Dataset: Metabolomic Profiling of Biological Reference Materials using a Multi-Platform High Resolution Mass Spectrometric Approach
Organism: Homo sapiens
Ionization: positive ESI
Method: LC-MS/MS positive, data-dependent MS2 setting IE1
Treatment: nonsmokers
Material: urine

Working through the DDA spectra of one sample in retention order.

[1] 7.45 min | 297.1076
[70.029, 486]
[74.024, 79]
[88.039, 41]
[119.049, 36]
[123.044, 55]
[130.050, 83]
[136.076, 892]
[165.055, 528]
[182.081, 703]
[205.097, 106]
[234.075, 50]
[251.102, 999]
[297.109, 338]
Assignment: Composition C13H17N2O6+; not identified further. (p = 1.00).
Peak assignments: 297.109 C13H17N2O6+ precursor; 251.102 C12H15N2O4+ loss of CH2O2; 234.075 C12H12NO4+ loss of CH5NO2; 205.097 C11H13N2O2+ loss of C2H4O4; 182.081 C9H12NO3+ loss of C4H5NO3; 165.055 C9H9O3+ loss of C4H8N2O3; 136.076 C8H10NO+ loss of C5H7NO5; 130.050 C5H8NO3+ loss of C8H9NO3; 123.044 C7H7O2+ loss of C6H10N2O4; 88.039 C3H6NO2+; 74.024 C2H4NO2+; 70.029 C3H4NO+

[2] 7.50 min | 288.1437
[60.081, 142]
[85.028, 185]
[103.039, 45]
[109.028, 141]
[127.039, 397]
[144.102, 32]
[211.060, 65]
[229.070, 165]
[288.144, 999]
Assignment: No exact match. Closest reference: CAR 6:1;O2 ([M+H]+ 290.1598), shifted by -2.0157 (-H2). So [M+H]+ of C13H21NO6. The scaffold is a hypothesis.
Peak assignments: 288.144 C13H22NO6+ precursor; 229.070 C10H13O6+ loss of C3H9N; 211.060 C10H11O5+ loss of C3H11NO; 144.102 C7H14NO2+ loss of C6H8O4; 127.039 C6H7O3+ loss of C7H15NO3; 109.028 C6H5O2+ loss of C7H17NO4; 85.028 C4H5O2+; 60.081 C3H10N+

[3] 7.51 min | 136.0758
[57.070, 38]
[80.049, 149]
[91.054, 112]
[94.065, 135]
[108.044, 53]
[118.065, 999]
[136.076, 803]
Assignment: Composition C8H10NO+; not identified further. Possibly formed in the source. (p = 1.00).
Peak assignments: 136.076 C8H10NO+ precursor; 118.065 C8H8N+ loss of H2O; 108.044 C6H6NO+ loss of C2H4; 94.065 C6H8N+ loss of C2H2O; 91.054 C7H7+ loss of CH3NO; 80.049 C5H6N+ loss of C3H4O
